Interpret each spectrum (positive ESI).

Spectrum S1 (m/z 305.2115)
>50%: 263.2009 [C17H27O2+] / 305.2116 [C19H29O3+ (precursor)]
20-50%: 161.0963 [C11H13O+]
5-20%: 159.0807 [C11H11O+] / 159.1170 [C12H15+] / 183.1170 / 201.1274 [C14H17O+] / 203.1068 [C13H15O2+] / 217.1591 [C15H21O+] / 219.1746 [C15H23O+] / 232.1825 / 235.1696 [C15H23O2+] / 259.1696 [C17H23O2+]
<5%: 119.0857 / 133.1013 / 173.1328 / 175.1120 [C12H15O+] / 179.1068 [C11H15O2+] / 189.1276 / 199.1483 / 231.1747 [C16H23O+] / 287.1644
Annotation: Composition C19H29O3+; not identified further. (p = 0.99). tR 8.3 min.

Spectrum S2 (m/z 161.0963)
>50%: 161.0963 [C11H13O+ (precursor)]
5-20%: 105.0700 [C8H9+] / 133.1013 [C10H13+] / 146.0728 [C10H10O+•]
<5%: 79.0544 [C6H7+] / 91.0544 [C7H7+] / 93.0699 [C7H9+] / 115.0542 [C9H7+] / 117.0701 [C9H9+] / 119.0856 [C9H11+] / 121.0649 [C8H9O+] / 128.0622 [C10H8+•] / 131.0854 [C10H11+] / 133.0651 [C9H9O+] / 143.0858 [C11H11+]
Annotation: Composition C11H13O+; not identified further. (p = 1.00) Co-elutes with S1, which gives this ion as a fragment: possibly formed in the source. tR 8.3 min.

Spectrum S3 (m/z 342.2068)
>50%: 175.1120 [C12H15O+] / 342.2081 [C21H28NO3+ (precursor)]
5-20%: 105.0701 [C8H9+] / 119.0857 [C9H11+] / 135.0806 [C9H11O+] / 147.1170 [C11H15+] / 301.0758 / 307.1633
<5%: 81.0702 / 93.0699 / 95.0857 [C7H11+] / 107.0859 / 109.1014 / 121.1012 / 131.0858 / 133.0650 / 133.1015 [C10H13+] / 147.0810 / 157.1014 / 173.0965 / 301.1432 / 307.1939
Annotation: C21H28NO3+; most likely C21H24O3 as [M+NH4]+. No structure assigned. (p = 0.95). tR 8.4 min.

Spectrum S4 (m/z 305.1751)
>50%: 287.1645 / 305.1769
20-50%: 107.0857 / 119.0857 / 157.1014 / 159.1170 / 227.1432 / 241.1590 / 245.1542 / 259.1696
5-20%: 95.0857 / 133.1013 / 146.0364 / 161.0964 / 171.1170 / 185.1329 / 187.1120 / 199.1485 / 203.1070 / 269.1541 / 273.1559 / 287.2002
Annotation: Unknown. tR 8.5 min.

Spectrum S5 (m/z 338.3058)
>50%: 338.3058 [C21H40NO2+ (precursor)]
20-50%: 138.1279 [C9H16N+] / 168.1385 [C10H18NO+] / 238.2168 [C15H28NO+] / 268.2275 [C16H30NO2+] / 270.2430 [C16H32NO2+]
5-20%: 84.0810 [C5H10N+] / 85.0650 [C5H9O+] / 99.0805 [C6H11O+] / 100.0758 [C5H10NO+] / 102.0915 [C5H12NO+] / 109.1013 [C8H13+] / 114.0915 [C6H12NO+] / 166.1592 [C11H20N+] / 170.1542 [C10H20NO+] / 214.1807 [C12H24NO2+] / 254.2119 [C15H28NO2+]
<5%: 186.1492 [C10H20NO2+] / 285.1854 / 303.1595 / 303.1961 / 321.1699
Annotation: Composition C21H40NO2+; not identified further. (p = 0.98). tR 8.5 min.

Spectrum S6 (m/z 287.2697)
>50%: 226.2169 [C14H28NO+]
20-50%: 287.2697 [C16H35N2O2+ (precursor)]
5-20%: 270.2430 [C16H32NO2+]
<5%: 269.1544
Annotation: C16H35N2O2+; most likely C16H34N2O2 as [M+H]+. No structure assigned. (p = 0.97). tR 8.5 min.
Ranked candidates for C16H34N2O2 [M+H]+: 46% N-[2-(2-hydroxyethylamino)ethyl]dodecanamide, CCCCCCCCCCCC(=O)NCCNCCO | 54% other

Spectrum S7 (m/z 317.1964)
>50%: 101.0599 [C5H9O2+] / 111.0442 [C6H7O2+] / 129.0548 [C6H9O3+] / 135.1170 [C10H15+] / 147.0654 [C6H11O4+] / 153.1276 [C10H17O+]
20-50%: 81.0701 [C6H9+] / 83.0494 [C5H7O+] / 93.0701 [C7H9+] / 95.0857 [C7H11+] / 107.0856 [C8H11+] / 109.1013 [C8H13+] / 119.0858 [C9H11+] / 133.1014 [C10H13+] / 171.1382 [C10H19O2+] / 197.1328 [C15H17+] / 253.1588 / 257.1538 / 271.1699 / 271.2060 / 299.1644 / 299.2000
Annotation: C16H29O6+; most likely C16H28O6 as [M+H]+. No structure assigned. (p = 0.95). tR 8.6 min.

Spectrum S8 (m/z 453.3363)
>50%: 83.0494 [C5H7O+] / 95.0857 [C7H11+] / 107.0857 [C8H11+] / 119.0858 [C9H11+] / 121.1013 [C9H13+] / 145.1014 [C11H13+] / 150.0915 / 159.1171 [C12H15+] / 161.1327 [C12H17+] / 187.1484 [C14H19+] / 189.1640 [C14H21+] / 201.1639 [C15H21+]
20-50%: 93.0701 [C7H9+] / 105.0702 [C8H9+] / 109.1014 [C8H13+] / 133.1014 [C10H13+] / 147.1171 [C11H15+] / 175.1484 [C13H19+] / 177.1640 [C13H21+] / 203.1798 [C15H23+] / 215.1800 [C16H23+] / 453.3391 [C30H45O3+ (precursor)]
Annotation: Composition C30H45O3+; not identified further. Class: Prenol lipids. (p = 1.00). tR 8.6 min.

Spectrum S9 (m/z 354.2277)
>50%: 305.1747 [C18H25O4+]
20-50%: 109.0650 [C7H9O+] / 111.0807 [C7H11O+] / 151.0757 [C9H11O2+] / 165.0912 [C10H13O2+] / 167.0705 [C9H11O3+] / 205.1226 [C13H17O2+] / 245.1541 [C16H21O2+] / 247.1335 / 263.1643 [C16H23O3+] / 287.1641 [C18H23O3+] / 319.1911 [C19H27O4+]
5-20%: 107.0856 [C8H11+] / 109.1013 [C8H13+] / 123.0805 [C8H11O+] / 145.1012 [C11H13+] / 167.1072 [C10H15O2+] / 187.1118 [C13H15O+] / 245.1176 / 273.1855 [C18H25O2+] / 337.1705 / 337.1983
Annotation: C19H32NO5+; most likely C19H28O5 as [M+NH4]+. No structure assigned. (p = 0.98). tR 8.6 min.

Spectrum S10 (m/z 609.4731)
>50%: 81.0702 [C6H9+] / 93.0701 [C7H9+] / 95.0857 [C7H11+] / 105.0702 [C8H9+] / 109.1014 [C8H13+] / 121.1013 [C9H13+] / 133.1015 [C10H13+] / 135.1171 [C10H15+] / 145.1012 [C11H13+] / 147.1172 [C11H15+]
20-50%: 79.0546 [C6H7+] / 107.0856 [C8H11+] / 119.0857 [C9H11+] / 131.0859 [C10H11+] / 149.1329 [C11H17+] / 159.1171 [C12H15+] / 161.1324 [C12H17+] / 171.1170 [C13H15+] / 173.1329 [C13H17+] / 185.1328 [C14H17+] / 519.4197 [C36H55O2+] / 537.4304 [C36H57O3+]
Annotation: Best ion formula, uncertain: C36H65O7+. (p = 0.55). tR 8.7 min.

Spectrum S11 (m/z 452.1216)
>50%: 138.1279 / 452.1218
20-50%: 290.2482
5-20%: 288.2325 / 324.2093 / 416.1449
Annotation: No confident match or formula. tR 8.8 min.

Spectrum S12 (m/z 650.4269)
>50%: 650.4280 [C36H60NO9+ (precursor)]
20-50%: 147.1045 [C10H13N+•] / 292.2064 [C21H26N+]
5-20%: 121.1013 [C9H13+] / 146.0965 [C10H12N+] / 160.1122 [C11H14N+] / 172.1122 [C12H14N+] / 173.1202 [C12H15N+•] / 174.1279 [C12H16N+] / 176.1072 [C11H14NO+] / 212.1436 [C15H18N+] / 214.1593 [C15H20N+] / 254.1907 [C18H24N+] / 294.2216 [C21H28N+] / 523.2568 / 632.4185
<5%: 107.0856 [C8H11+] / 111.0806 [C7H11O+] / 119.0858 [C9H11+] / 200.1432 [C14H18N+] / 252.1741 [C18H22N+] / 278.1908 [C20H24N+]
Annotation: Formula only (level 4): ion C36H60NO9+; adduct uncertain. tR 8.8 min.

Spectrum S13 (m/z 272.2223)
>50%: 254.2118 [C15H28NO2+]
20-50%: 208.2063 [C14H26N+]
5-20%: 81.0701 [C6H9+] / 95.0856 [C7H11+] / 109.1013 [C8H13+] / 121.1013 [C9H13+] / 135.1169 [C10H15+] / 138.1279 [C9H16N+] / 152.1435 [C10H18N+] / 191.1796 [C14H23+] / 236.2010 [C15H26NO+] / 241.2359
<5%: 83.0857 [C6H11+] / 93.0700 / 97.1013 / 107.0856 / 124.1123 / 149.1327 / 166.1592 [C11H20N+] / 209.1902 [C14H25O+] / 218.1906 / 226.2168 [C14H28NO+]
Annotation: C15H30NO3+; most likely C15H29NO3 as [M+H]+. No structure assigned. (p = 0.98). tR 8.8 min.
Ranked candidates for C15H29NO3 [M+H]+: 16% 15-amino-15-oxopentadecanoic acid, NC(=O)CCCCCCCCCCCCCC(=O)O (in silico) | 84% other

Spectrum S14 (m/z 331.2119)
>50%: 125.0963 [C8H13O+] / 189.1124 [C9H17O4+]
20-50%: 83.0858 [C6H11+] / 97.1013 [C7H13+]
5-20%: 81.0701 [C6H9+] / 93.0700 [C7H9+] / 95.0856 [C7H11+] / 107.0857 [C8H11+] / 111.0806 [C7H11O+] / 135.0806 [C9H11O+] / 143.1069 [C8H15O2+] / 153.0912 [C9H13O2+] / 171.1018 [C9H15O3+] / 175.0971 [C8H15O4+] / 285.1853 / 313.1805
<5%: 79.0546 [C6H7+] / 109.1014 [C8H13+] / 121.1013 [C9H13+] / 133.1013 / 159.1176 [C12H15+] / 313.1439
Annotation: C17H31O6+; most likely C17H30O6 as [M+H]+. No structure assigned. (p = 0.94). tR 8.9 min.
Ranked candidates for C17H30O6 [M+H]+: 10% O=C(O)CCCCCCCOC(=O)CCCCCCCC(=O)O (in silico) | 90% other

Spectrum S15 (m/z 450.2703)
>50%: 213.1123 [C11H17O4+] / 415.2337 [C21H35O8+]
20-50%: 83.0858 [C6H11+] / 111.0806 [C7H11O+] / 125.0963 [C8H13O+] / 175.0968 [C8H15O4+] / 203.1277 [C10H19O4+] / 231.1228 [C11H19O5+] / 259.1544 [C13H23O5+]
5-20%: 81.0700 [C6H9+] / 93.0700 [C7H9+] / 95.0859 [C7H11+] / 97.1014 [C7H13+] / 107.0857 [C8H11+] / 109.1014 [C8H13+] / 135.0808 [C9H11O+] / 153.0913 [C9H13O2+] / 157.0862 [C8H13O3+] / 173.1177 [C9H17O3+] / 189.1124 [C9H17O4+] / 227.1268 / 450.2654 [C21H40NO9+ (precursor)]
Annotation: C21H40NO9+; most likely C21H36O9 as [M+NH4]+. No structure assigned. (p = 0.99). tR 8.9 min.

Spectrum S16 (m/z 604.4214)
>50%: 572.3954 [C34H54NO6+] / 604.4232 [C35H58NO7+ (precursor)]
20-50%: 114.0552 [C5H8NO2+]
5-20%: 81.0702 [C6H9+] / 93.0701 [C7H9+] / 96.0446 [C5H6NO+] / 105.0701 [C8H9+] / 107.0855 [C8H11+] / 119.0857 [C9H11+] / 121.1014 [C9H13+] / 132.0657 [C5H10NO3+] / 554.3837 [C34H52NO5+]
<5%: 79.0545 / 91.0543 [C7H7+] / 95.0493 / 95.0855 [C7H11+] / 109.1016 [C8H13+] / 131.0862 [C10H11+] / 133.1010 [C10H13+] / 145.1014 [C11H13+] / 157.1013 [C12H13+] / 504.3352
Annotation: Composition C35H58NO7+; not identified further. (p = 0.99). tR 8.9 min.

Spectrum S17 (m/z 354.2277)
>50%: 151.0755 [C9H11O2+] / 155.1068 [C9H15O2+] / 305.1749 [C18H25O4+]
20-50%: 109.0649 [C7H9O+] / 111.0806 [C7H11O+] / 113.0962 [C7H13O+] / 165.0913 [C10H13O2+] / 263.1644 [C16H23O3+]
5-20%: 95.0857 [C7H11+] / 97.0649 [C6H9O+] / 123.0806 [C8H11O+] / 145.1014 [C11H13+] / 167.0704 [C9H11O3+] / 167.1066 [C10H15O2+] / 187.1120 [C13H15O+] / 203.1432 [C14H19O+] / 205.1224 [C13H17O2+] / 229.1222 / 245.1177 / 245.1539 [C16H21O2+] / 247.1330 / 287.1645 [C18H23O3+]
Annotation: C19H32NO5+; most likely C19H28O5 as [M+NH4]+. No structure assigned. (p = 0.99). tR 9.0 min.

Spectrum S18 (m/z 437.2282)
>50%: 437.2282 [C18H39NaO8P+ (precursor)]
20-50%: 337.1391 [C12H27NaO7P+]
5-20%: 146.9819 [C2H5NaO4P+] / 157.0838 [C6H14NaO3+] / 219.0397 [C6H13NaO5P+] / 221.0553 [C6H15NaO5P+] / 237.0503 [C6H15NaO6P+]
<5%: 81.0702 [C6H9+] / 93.0701 [C7H9+] / 95.0857 [C7H11+] / 107.0857 [C8H11+] / 109.1014 [C8H13+] / 119.0857 [C9H11+] / 121.1013 [C9H13+] / 123.0805 [C8H11O+] / 125.0962 [C8H13O+] / 133.1015 [C10H13+] / 135.1169 [C10H15+] / 145.1016 [C11H13+] / 164.9926 [C2H7NaO5P+] / 309.2431 / 402.2581
Annotation: C18H39NaO8P+; most likely C18H39O8P as [M+Na]+. No structure assigned. Class: Organic phosphoric acids and derivatives. (p = 0.95). tR 9.1 min.
Ranked candidates for C18H39O8P [M+Na]+: 9% bis(2-butoxyethyl) 2-(3-hydroxybutoxy)ethyl phosphate, CCCCOCCOP(=O)(OCCOCCCC)OCCOCCC(C)O | 9% bis(2-butoxyethyl) 2-(4-hydroxybutoxy)ethyl phosphate, CCCCOCCOP(=O)(OCCOCCCC)OCCOCCCCO | 82% other

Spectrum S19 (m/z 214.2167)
>50%: 214.2168 [C13H28NO+ (precursor)]
20-50%: 95.0857 [C7H11+]
5-20%: 81.0702 [C6H9+] / 83.0858 [C6H11+] / 97.1013 [C7H13+] / 109.1014 [C8H13+] / 149.9407 / 173.1734
<5%: 79.0545 [C6H7+] / 85.0648 [C5H9O+] / 93.0701 [C7H9+] / 95.0493 / 102.0008 / 122.1046 / 123.1169 / 131.9301 / 136.1203 / 137.1326 [C10H17+] / 141.0005 / 150.0146 / 172.1697 [C10H22NO+] / 196.2062 [C13H26N+]
Annotation: C13H28NO+; most likely C13H27NO as [M+H]+. No structure assigned. (p = 0.93). tR 9.1 min.
Ranked candidates for C13H27NO [M+H]+: 23% 2-aminotridec-4-en-1-ol, CCCCCCCCC=CCC(N)CO | 13% 13-aminotridecan-2-one, CC(=O)CCCCCCCCCCCN | 8% 11-(oxiran-2-yl)undecan-1-amine, NCCCCCCCCCCCC1CO1 | 56% other

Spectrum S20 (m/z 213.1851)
>50%: 121.1013 / 123.1169 [C9H15+] / 135.1169 [C10H15+] / 137.1326 [C10H17+] / 177.1640 [C13H21+]
20-50%: 81.0701 [C6H9+] / 83.0857 [C6H11+] / 95.0856 [C7H11+] / 97.1013 [C7H13+] / 107.0857 [C8H11+] / 109.1013 [C8H13+]
5-20%: 85.0650 [C5H9O+] / 93.0700 [C7H9+] / 111.0806 [C7H11O+] / 111.1169 [C8H15+] / 113.0961 [C7H13O+] / 125.0963 [C8H13O+] / 139.1120 [C9H15O+] / 151.1483 [C11H19+] / 153.1276 [C10H17O+] / 195.1746 [C13H23O+] / 213.1854 [C13H25O2+ (precursor)]
Annotation: C13H25O2+; most likely C13H24O2 as [M+H]+. No structure assigned. (p = 0.96). tR 9.2 min.

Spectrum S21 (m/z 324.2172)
>50%: 155.1068 [C9H15O2+]
5-20%: 95.0856 [C7H11+] / 97.0649 [C6H9O+] / 109.0649 [C7H9O+] / 113.0962 [C7H13O+] / 151.0756 [C9H11O2+] / 205.1226 [C13H17O2+] / 231.1384 [C15H19O2+] / 233.1540 [C15H21O2+] / 249.1487 [C15H21O3+] / 307.1904 [C18H27O4+]
<5%: 289.1803 [C18H25O3+]
Annotation: Composition C18H30NO4+; not identified further. (p = 1.00). tR 9.2 min.

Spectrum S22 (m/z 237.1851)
>50%: 109.1014 [C8H13+] / 121.1013 [C9H13+] / 137.0963 [C9H13O+] / 177.1640 [C13H21+] / 219.1747 [C15H23O+] / 237.1851 [C15H25O2+ (precursor)]
20-50%: 95.0856 [C7H11+] / 107.0857 [C8H11+] / 111.0806 [C7H11O+] / 135.1169 [C10H15+] / 151.1120 [C10H15O+] / 159.1171 [C12H15+] / 161.1327 [C12H17+] / 175.1484 [C13H19+] / 177.1277 [C12H17O+] / 179.1432 [C12H19O+] / 201.1640 [C15H21+]
5-20%: 93.0700 [C7H9+] / 119.0857 [C9H11+] / 123.0806 [C8H11O+] / 133.1013 [C10H13+] / 209.1174
Annotation: Composition C15H25O2+; not identified further. Class: Prenol lipids. (p = 1.00). tR 9.2 min.

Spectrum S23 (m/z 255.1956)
>50%: 109.1013 [C8H13+] / 191.1795 [C14H23+] / 237.1851 [C15H25O2+]
20-50%: 95.0856 [C7H11+] / 107.0856 [C8H11+] / 121.1012 [C9H13+] / 135.1169 [C10H15+] / 137.0962 [C9H13O+] / 161.1326 [C12H17+] / 177.1639 [C13H21+] / 179.1431 [C12H19O+] / 219.1746 [C15H23O+]
5-20%: 83.0857 [C6H11+] / 85.0649 [C5H9O+] / 111.0805 [C7H11O+] / 113.0598 [C6H9O2+] / 123.1169 [C9H15+] / 151.1119 [C10H15O+] / 163.1482 [C12H19+] / 175.1483 [C13H19+] / 177.1277 [C12H17O+] / 201.1639 [C15H21+]
Annotation: Composition C15H27O3+; not identified further. (p = 1.00). tR 9.3 min.

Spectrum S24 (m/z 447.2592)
>50%: 97.1013 [C7H13+] / 125.0963 [C8H13O+] / 189.1124 [C9H17O4+] / 227.1281 [C12H19O4+] / 429.2495 [C22H37O8+]
20-50%: 107.0857 [C8H11+] / 203.1278 [C10H19O4+] / 245.1385 [C12H21O5+] / 259.1539 [C13H23O5+]
5-20%: 79.0545 [C6H7+] / 81.0702 [C6H9+] / 83.0858 [C6H11+] / 93.0701 [C7H9+] / 95.0856 [C7H11+] / 109.1013 [C8H13+] / 121.1014 [C9H13+] / 133.1013 [C10H13+] / 135.0807 [C9H11O+] / 145.1015 [C11H13+] / 153.0912 [C9H13O2+] / 171.1017 [C9H15O3+] / 397.2240
Annotation: C22H39O9+; most likely C22H38O9 as [M+H]+. No structure assigned. (p = 0.99). tR 9.4 min.

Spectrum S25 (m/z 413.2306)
>50%: 243.0997 [C8H20O6P+]
20-50%: 83.0858 [C6H11+] / 98.9843 [H4O4P+] / 101.0963 [C6H13O+] / 143.0107 [C2H8O5P+] / 199.0734 [C6H16O5P+] / 343.1888 [C14H32O7P+]
5-20%: 81.0702 [C6H9+] / 89.0599 [C4H9O2+] / 93.0702 [C7H9+] / 95.0857 [C7H11+] / 107.0857 [C8H11+] / 109.1014 [C8H13+] / 115.0756 [C6H11O2+] / 119.0857 [C9H11+] / 121.1013 [C9H13+] / 125.0000 [C2H6O4P+] / 133.1014 [C10H13+] / 187.0372 [C4H12O6P+] / 231.0632 [C6H16O7P+] / 299.1621 [C12H28O6P+] / 413.2363
Annotation: C18H38O8P+; most likely C18H37O8P as [M+H]+. No structure assigned. (p = 0.92). tR 9.4 min.

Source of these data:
Source given for the study: environmental samples
MS platform: Q Exactive
Material: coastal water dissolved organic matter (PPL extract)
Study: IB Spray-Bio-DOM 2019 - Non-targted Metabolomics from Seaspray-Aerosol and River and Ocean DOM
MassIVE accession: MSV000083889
